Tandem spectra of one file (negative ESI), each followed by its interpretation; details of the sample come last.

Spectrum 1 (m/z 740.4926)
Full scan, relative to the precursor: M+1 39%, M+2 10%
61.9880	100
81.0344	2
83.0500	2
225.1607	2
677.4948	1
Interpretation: Not annotated. RT 20.6 min. Collision energy 77.

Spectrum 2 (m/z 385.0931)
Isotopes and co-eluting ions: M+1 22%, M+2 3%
61.9880	45
79.9571	38
81.0344	39	C5H5O-
83.0499	78	C5H7O-
265.0870	41	C17H13O3-
266.0586	42	C16H10O4-•
267.0661	99	C16H11O4-
281.0822	100	C17H13O4-
282.0888	84	C17H14O4-•
325.0723	55	C18H13O6- (loss of C2H4O2)
Interpretation: The ion is C20H17O8-. RT 20.5 min. Collision energy 77.

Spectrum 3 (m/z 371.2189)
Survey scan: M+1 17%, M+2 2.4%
61.9879	17
81.0342	29	C5H5O-
83.0501	100	C5H7O-
92.0652	17
100.0767	28	C5H10NO-
199.1808	20	C11H23N2O-
225.1615	21
243.1710	59	C12H23N2O3-
353.2083	15	C18H29N2O5- (loss of H2O)
371.2199	29	C18H31N2O6- (precursor)
Interpretation: The ion is C18H31N2O6-. RT 19.7 min. Collision energy 77.

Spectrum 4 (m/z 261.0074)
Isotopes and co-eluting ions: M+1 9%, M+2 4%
79.9571	100
80.9650	40	HO3S-
92.0661	8
135.0450	11	C8H7O2-
137.0607	23	C8H9O2-
181.0507	34	C9H9O4- (loss of SO3)
187.9785	23	C6H4O5S-•
201.9944	16	C7H6O5S-•
217.0175	7	C8H9O5S- (loss of CO2)
261.0071	94	C9H9O7S- (precursor)
Interpretation: Ion C9H9O7S-, likely [M-H]- of C9H10O7S; structure open. RT 20.2 min. Collision energy 77.

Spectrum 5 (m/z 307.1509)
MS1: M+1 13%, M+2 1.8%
71.0135	1
101.0244	4	C4H5O3-
145.0981	100	C6H13N2O2-
146.1019	6
157.0980	3
187.1087	4
Interpretation: The ion is C12H23N2O7-. Likely class: Carboxylic acids and derivatives. RT 19.9 min. Collision energy 77.

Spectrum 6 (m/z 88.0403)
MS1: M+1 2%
59.0133	16	C2H3O2- (loss of CH3N)
60.9927	15
71.0136	11	C3H3O2- (loss of NH3)
88.0403	100	C3H6NO2- (precursor)
Interpretation: Ion C3H6NO2-, likely [M-H]- of C3H7NO2; structure open. RT 19.8 min. Collision energy 77.
Ranked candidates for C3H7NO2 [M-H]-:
  Alanine, CC(N)C(=O)O 0.16
  other 0.84

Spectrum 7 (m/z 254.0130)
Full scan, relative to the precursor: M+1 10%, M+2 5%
79.9572	100
80.9650	38	HO3S-
87.0086	7	C3H3O3-
115.0036	16	C4H3O4-
124.0403	34	C6H6NO2-
130.0661	70	C9H8N-
131.0695	8
175.0249	15
210.0234	18	C9H8NO3S- (loss of CO2)
254.0135	17	C10H8NO5S- (precursor)
Interpretation: Ion C10H8NO5S-, likely [M-H]- of C10H9NO5S; structure open. Likely class: Indoles and derivatives. RT 19.6 min. Collision energy 77.
Ranked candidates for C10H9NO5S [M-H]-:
  2-(1-sulfoindol-3-yl)acetic acid, O=C(O)Cc1cn(S(=O)(=O)O)c2ccccc12 0.08
  2-(2-sulfo-3H-indol-3-yl)acetic acid, O=C(O)CC1C(S(=O)(=O)O)=Nc2ccccc21 0.05
  other 0.87

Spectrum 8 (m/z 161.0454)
59.0134	18	C2H3O2-
60.9927	100	CHO3-
71.0136	32	C3H3O2- (loss of C3H6O3)
72.9695	43
73.0294	30	C3H5O2- (loss of C3H4O3)
85.0293	26	C4H5O2- (loss of C2H4O3)
87.0087	14	C3H3O3- (loss of C3H6O2)
92.0657	9
94.9641	49
115.9207	9
Interpretation: The ion is C6H9O5-. RT 20.6 min. Collision energy 77.

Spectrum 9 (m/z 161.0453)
60.9927	100	CHO3-
71.0135	19	C3H3O2- (loss of C3H6O3)
72.9695	29
73.0292	18	C3H5O2- (loss of C3H4O3)
79.9570	16
85.0295	21	C4H5O2- (loss of C2H4O3)
93.9731	27
94.9641	23
94.9806	18
95.9522	12
Interpretation: The ion is C6H9O5-. RT 19.2 min. Collision energy 77.

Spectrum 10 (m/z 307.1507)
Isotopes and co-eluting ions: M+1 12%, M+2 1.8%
71.0134	1
80.9649	1
101.0244	4
126.0563	1
145.0981	100	C6H13N2O2-
145.1225	1
146.1019	6
157.0982	3
187.1087	3
217.1188	1
Interpretation: The ion is C12H23N2O7-. Likely class: Carboxylic acids and derivatives. RT 20.6 min. Collision energy 77.

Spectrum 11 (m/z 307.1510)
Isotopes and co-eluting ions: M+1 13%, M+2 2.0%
61.9879	1
71.0134	2
79.9571	2
80.9649	2
101.0244	5	C4H5O3-
145.0981	100	C6H13N2O2-
146.1019	8
157.0980	3
187.1087	4	C8H15N2O3-
217.1196	1
Interpretation: The ion is C12H23N2O7-. Likely class: Carboxylic acids and derivatives. RT 19.7 min. Collision energy 77.

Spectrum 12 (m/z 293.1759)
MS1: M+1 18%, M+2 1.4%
71.0135	10	C3H3O2-
79.9574	9
80.9649	7
177.0921	9	C11H13O2-
192.1160	9
205.1233	11	C13H17O2- (loss of C4H8O2)
220.1469	64	C14H20O2-•
221.1544	100	C14H21O2- (loss of C3H4O2)
222.1580	16
236.1048	34	C13H16O4-•
Interpretation: Ion C17H25O4-, likely [M-H]- of C17H26O4; structure open. RT 20.3 min. Collision energy 77.
Ranked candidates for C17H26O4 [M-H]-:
  CC(C)(C)C1=CC(O)(CCC(=O)O)C=C(C(C)(C)C)C1=O 0.33
  2-(3,5-ditert-butyl-4-hydroxyphenoxy)propanoic acid, CC(Oc1cc(C(C)(C)C)c(O)c(C(C)(C)C)c1)C(=O)O 0.10
  other 0.57

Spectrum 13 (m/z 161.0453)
59.0134	15	C2H3O2-
60.9927	100	CHO3-
71.0135	25	C3H3O2- (loss of C3H6O3)
72.9695	32
73.0292	24	C3H5O2- (loss of C3H4O3)
78.9589	15
79.9570	16
85.0293	26	C4H5O2- (loss of C2H4O3)
94.9642	41
97.0292	21	C5H5O2- (loss of CH2O2 + H2O)
Interpretation: The ion is C6H9O5-. RT 19.8 min. Collision energy 77.

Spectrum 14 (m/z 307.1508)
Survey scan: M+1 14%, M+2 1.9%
101.0243	4	C4H5O3-
145.0981	100	C6H13N2O2-
146.1019	6
157.0980	3
187.1086	3
Interpretation: The ion is C12H23N2O7-. Likely class: Carboxylic acids and derivatives. RT 20.1 min. Collision energy 77.

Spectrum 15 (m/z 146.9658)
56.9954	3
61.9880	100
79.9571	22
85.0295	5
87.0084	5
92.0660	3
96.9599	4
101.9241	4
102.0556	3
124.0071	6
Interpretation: Not annotated. RT 19.4 min. Collision energy 77.

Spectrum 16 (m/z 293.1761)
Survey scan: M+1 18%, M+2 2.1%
71.0135	11	C3H3O2-
79.9572	13
80.9649	12
92.0650	7
192.1150	7
205.1236	9	C13H17O2- (loss of C4H8O2)
220.1466	61	C14H20O2-•
221.1543	100	C14H21O2- (loss of C3H4O2)
222.1579	16
236.1046	34	C13H16O4-•
Interpretation: Ion C17H25O4-, likely [M-H]- of C17H26O4; structure open. RT 19.1 min. Collision energy 77.
Ranked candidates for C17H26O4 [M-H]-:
  CC(C)(C)C1=CC(O)(CCC(=O)O)C=C(C(C)(C)C)C1=O 0.33
  2-(3,5-ditert-butyl-4-hydroxyphenoxy)propanoic acid, CC(Oc1cc(C(C)(C)C)c(O)c(C(C)(C)C)c1)C(=O)O 0.10
  other 0.57

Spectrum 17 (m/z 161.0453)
59.0134	12	C2H3O2-
60.9927	100	CHO3-
71.0135	23	C3H3O2- (loss of C3H6O3)
72.9694	39
73.0292	27	C3H5O2- (loss of C3H4O3)
79.9572	14
85.0294	20	C4H5O2- (loss of C2H4O3)
87.0086	14	C3H3O3- (loss of C3H6O2)
92.0651	12
94.9642	50
Interpretation: The ion is C6H9O5-. RT 20.2 min. Collision energy 77.

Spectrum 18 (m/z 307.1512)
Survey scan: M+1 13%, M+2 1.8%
79.9570	1
80.9651	1
101.0243	4
145.0981	100	C6H13N2O2-
146.1018	6
157.0981	3
187.1085	4
217.1186	1
Interpretation: The ion is C12H23N2O7-. Likely class: Carboxylic acids and derivatives. RT 19.8 min. Collision energy 77.

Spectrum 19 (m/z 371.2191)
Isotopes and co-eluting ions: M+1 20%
79.9573	16
81.0344	33	C5H5O-
83.0501	100	C5H7O-
92.0653	19
100.0767	23	C5H10NO-
199.1815	22	C11H23N2O-
225.1610	17	C12H21N2O2-
243.1712	62	C12H23N2O3-
353.2088	16	C18H29N2O5- (loss of H2O)
371.2184	21	C18H31N2O6- (precursor)
Interpretation: Ion C18H31N2O6-, likely [M-H]- of C18H32N2O6; structure open. RT 19.4 min. Collision energy 77.
Ranked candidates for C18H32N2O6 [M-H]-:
  O=C(O)CCCCC(=O)NCCCCCCNC(=O)CCCCC(=O)O 0.61
  other 0.39

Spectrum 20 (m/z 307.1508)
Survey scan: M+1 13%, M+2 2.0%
101.0243	4
145.0981	100	C6H13N2O2-
146.1020	7
157.0981	3
187.1086	3
Interpretation: The ion is C12H23N2O7-. Likely class: Carboxylic acids and derivatives. RT 20.5 min. Collision energy 77.

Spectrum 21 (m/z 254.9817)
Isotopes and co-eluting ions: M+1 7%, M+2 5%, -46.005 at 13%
59.0134	8	C2H3O2-
71.0136	26	C3H3O2-
79.9572	27
80.9650	14	HO3S-
87.0086	38	C3H3O3-
115.0035	80	C4H3O4-
124.0401	6
130.0660	18
175.0245	100	C6H7O6- (loss of SO3)
176.0278	9
Interpretation: The ion is C6H7O9S-. RT 19.2 min. Collision energy 77.

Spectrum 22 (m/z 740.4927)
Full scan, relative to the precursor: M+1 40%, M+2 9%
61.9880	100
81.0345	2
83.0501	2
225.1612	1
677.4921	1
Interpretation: Not annotated. RT 20.4 min. Collision energy 77.

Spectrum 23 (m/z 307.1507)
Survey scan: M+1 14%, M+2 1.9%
71.0135	1
101.0243	4
145.0981	100	C6H13N2O2-
146.1020	6
157.0982	3
187.1088	3
Interpretation: The ion is C12H23N2O7-. Likely class: Carboxylic acids and derivatives. RT 20.1 min. Collision energy 77.

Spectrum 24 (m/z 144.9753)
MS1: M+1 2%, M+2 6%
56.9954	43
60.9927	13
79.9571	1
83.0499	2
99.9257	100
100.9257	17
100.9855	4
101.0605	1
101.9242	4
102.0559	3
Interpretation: No annotation. RT 19.2 min. Collision energy 77.

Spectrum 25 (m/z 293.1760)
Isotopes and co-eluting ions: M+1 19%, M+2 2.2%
71.0136	7	C3H3O2-
79.9571	9
80.9649	10
92.0671	7
192.1162	8
205.1233	12	C13H17O2- (loss of C4H8O2)
220.1468	58	C14H20O2-•
221.1543	100	C14H21O2- (loss of C3H4O2)
222.1573	15
236.1052	35	C13H16O4-•
Interpretation: Ion C17H25O4-, likely [M-H]- of C17H26O4; structure open. RT 19.9 min. Collision energy 77.
Ranked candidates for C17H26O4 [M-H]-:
  CC(C)(C)C1=CC(O)(CCC(=O)O)C=C(C(C)(C)C)C1=O 0.33
  2-(3,5-ditert-butyl-4-hydroxyphenoxy)propanoic acid, CC(Oc1cc(C(C)(C)C)c(O)c(C(C)(C)C)c1)C(=O)O 0.10
  other 0.57

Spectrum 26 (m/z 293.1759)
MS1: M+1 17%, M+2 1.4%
71.0135	10	C3H3O2-
80.9651	13
92.0647	9
192.1157	10	C12H16O2-•
205.1232	9	C13H17O2- (loss of C4H8O2)
220.1468	66	C14H20O2-•
221.1543	100	C14H21O2- (loss of C3H4O2)
222.1572	15
226.8859	8
236.1051	35	C13H16O4-•
Interpretation: Ion C17H25O4-, likely [M-H]- of C17H26O4; structure open. RT 20.1 min. Collision energy 77.
Ranked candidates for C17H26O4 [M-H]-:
  CC(C)(C)C1=CC(O)(CCC(=O)O)C=C(C(C)(C)C)C1=O 0.33
  2-(3,5-ditert-butyl-4-hydroxyphenoxy)propanoic acid, CC(Oc1cc(C(C)(C)C)c(O)c(C(C)(C)C)c1)C(=O)O 0.10
  other 0.57

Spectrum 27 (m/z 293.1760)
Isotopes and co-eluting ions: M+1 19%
71.0135	8	C3H3O2-
79.9572	17
80.9650	14
177.0915	9	C11H13O2-
192.1154	10
205.1236	8	C13H17O2- (loss of C4H8O2)
220.1467	67	C14H20O2-•
221.1543	100	C14H21O2- (loss of C3H4O2)
222.1583	12
236.1051	41	C13H16O4-•
Interpretation: Ion C17H25O4-, likely [M-H]- of C17H26O4; structure open. RT 19.4 min. Collision energy 77.
Ranked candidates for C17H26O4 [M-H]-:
  CC(C)(C)C1=CC(O)(CCC(=O)O)C=C(C(C)(C)C)C1=O 0.32
  2-(3,5-ditert-butyl-4-hydroxyphenoxy)propanoic acid, CC(Oc1cc(C(C)(C)C)c(O)c(C(C)(C)C)c1)C(=O)O 0.10
  other 0.58

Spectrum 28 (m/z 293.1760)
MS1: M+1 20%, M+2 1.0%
79.9573	12
80.9650	12
92.0667	8
148.0530	9
192.1154	12	C12H16O2-•
220.1468	70	C14H20O2-•
221.1542	100	C14H21O2- (loss of C3H4O2)
222.1580	15
226.8853	8
236.1053	39	C13H16O4-•
Interpretation: Ion C17H25O4-, likely [M-H]- of C17H26O4; structure open. RT 19.6 min. Collision energy 77.
Ranked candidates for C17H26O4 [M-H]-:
  CC(C)(C)C1=CC(O)(CCC(=O)O)C=C(C(C)(C)C)C1=O 0.33
  2-(3,5-ditert-butyl-4-hydroxyphenoxy)propanoic acid, CC(Oc1cc(C(C)(C)C)c(O)c(C(C)(C)C)c1)C(=O)O 0.10
  other 0.57

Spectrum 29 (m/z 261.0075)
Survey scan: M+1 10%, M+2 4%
79.9570	6
80.9650	100	HO3S-
92.0667	4
93.0341	2
95.9520	3
107.0503	12	C7H7O-
118.9419	5
135.0451	18	C8H7O2-
179.0347	29	C9H7O4- (loss of H2O3S)
180.0386	4
Interpretation: The ion is C9H9O7S-. RT 19.2 min. Collision energy 77.

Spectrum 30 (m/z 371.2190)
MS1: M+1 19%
61.9880	58
79.9570	16
81.0343	32	C5H5O-
83.0500	100	C5H7O-
92.0643	16
100.0768	25	C5H10NO-
145.0981	16	C6H13N2O2-
225.1607	20	C12H21N2O2-
243.1712	60	C12H23N2O3-
371.2175	22	C18H31N2O6- (precursor)
Interpretation: The ion is C18H31N2O6-. RT 20.2 min. Collision energy 77.

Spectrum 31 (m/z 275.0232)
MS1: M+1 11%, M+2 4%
79.9571	40
80.9650	100	HO3S-
92.0674	5
112.0401	3
134.0370	14	C8H6O2-•
149.0602	4	C9H9O2-
178.0264	4
192.9103	5
193.0502	17	C10H9O4- (loss of H2O3S)
275.0229	3	C10H11O7S- (precursor)
Interpretation: Tentative composition C10H11O7S-. RT 19.6 min. Collision energy 77.

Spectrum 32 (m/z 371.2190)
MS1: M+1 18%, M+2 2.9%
61.9881	40
81.0344	38	C5H5O-
83.0501	100	C5H7O-
92.0668	20
100.0769	32	C5H10NO-
145.0983	18	C6H13N2O2-
199.1817	18	C11H23N2O-
225.1606	19	C12H21N2O2-
243.1713	65	C12H23N2O3-
371.2178	23	C18H31N2O6- (precursor)
Interpretation: The ion is C18H31N2O6-. RT 19.9 min. Collision energy 77.

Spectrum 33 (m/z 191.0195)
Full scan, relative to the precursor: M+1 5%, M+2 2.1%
57.0341	7	C3H5O-
79.9570	21
80.9649	23
85.0293	46	C4H5O2-
87.0086	65	C3H3O3-
90.9711	21
111.0087	100	C5H3O3- (loss of CH4O4)
112.0118	10
117.0191	8
164.9391	23
Interpretation: Tentative: Citric acid (C6H8O7, [M-H]-), O=C(O)CC(O)(CC(=O)O)C(=O)O, or a close isomer. Compound class: Organic acids and derivatives / Carboxylic acids and derivatives. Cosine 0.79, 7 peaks. RT 19.5 min. Collision energy 77.

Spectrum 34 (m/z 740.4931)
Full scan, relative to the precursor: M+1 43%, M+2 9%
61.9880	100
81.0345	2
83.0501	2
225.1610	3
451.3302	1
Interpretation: Unknown. RT 19.6 min. Collision energy 77.

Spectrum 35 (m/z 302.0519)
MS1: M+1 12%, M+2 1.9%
79.9570	1
80.9650	1
92.0664	1
102.0560	1
110.0246	100	C5H4NO2-
111.0089	3
111.0279	5
128.0351	9	C5H6NO3-
146.0457	2
Interpretation: Ion C11H12NO9-, likely [M-H]- of C11H13NO9; structure open. Likely class: Carboxylic acids and derivatives. RT 19.6 min. Collision energy 77.
Ranked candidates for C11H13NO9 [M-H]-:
  O=C(O)CCC(C(=O)O)N1C(=O)CC(O)(CC(=O)O)C1=O 0.12
  O=C(O)C=C(CC(=O)NC(CCC(=O)O)C(=O)O)C(=O)O (in silico) 0.11
  other 0.77

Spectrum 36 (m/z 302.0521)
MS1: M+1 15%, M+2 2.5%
79.9571	7
80.9651	6
92.0649	10
110.0247	100	C5H4NO2-
111.0088	5	C5H3O3-
111.0282	4
120.0948	3
124.0404	4	C6H6NO2-
128.0350	9	C5H6NO3-
146.0455	4
Interpretation: Ion C11H12NO9-, likely [M-H]- of C11H13NO9; structure open. Likely class: Carboxylic acids and derivatives. RT 19.9 min. Collision energy 77.
Ranked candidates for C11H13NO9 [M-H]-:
  O=C(O)CCC(C(=O)O)N1C(=O)CC(O)(CC(=O)O)C1=O 0.12
  O=C(O)C=C(CC(=O)NC(CCC(=O)O)C(=O)O)C(=O)O (in silico) 0.11
  other 0.77

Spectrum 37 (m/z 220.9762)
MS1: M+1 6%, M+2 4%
79.9571	68
80.9650	100	HO3S-
102.9857	14	C3H3O2S-
111.0087	10	C5H3O3-
127.0036	10	C5H3O4- (loss of CH2O3S)
140.0355	8
146.9754	33	C4H3O4S- (loss of C2H2O3)
190.9655	29	C5H3O6S- (loss of CH2O)
202.9653	10
220.9761	33	C6H5O7S- (precursor)
Interpretation: The ion is C6H5O7S-. RT 19.0 min. Collision energy 77.

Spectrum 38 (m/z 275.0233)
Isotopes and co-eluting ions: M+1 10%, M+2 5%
79.9571	40
80.9650	100	HO3S-
134.0372	17	C8H6O2-•
135.0408	2
149.0605	5	C9H9O2-
152.9176	1
178.0275	3
193.0505	16	C10H9O4- (loss of H2O3S)
194.0539	2
275.0237	2	C10H11O7S- (precursor)
Interpretation: Tentative composition C10H11O7S-. RT 19.2 min. Collision energy 77.

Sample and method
Study organism: Mus musculus
Instrument: Thermo Q Exactive Orbitrap
Study design: Germ-free NOD mice were colonized with stool microbiota from human trial participants who did or did not respond to short-chain fatty acid biotherapy. Stool metabolomes of the pups were compared between mice receiving responder and non-responder microbiota.
This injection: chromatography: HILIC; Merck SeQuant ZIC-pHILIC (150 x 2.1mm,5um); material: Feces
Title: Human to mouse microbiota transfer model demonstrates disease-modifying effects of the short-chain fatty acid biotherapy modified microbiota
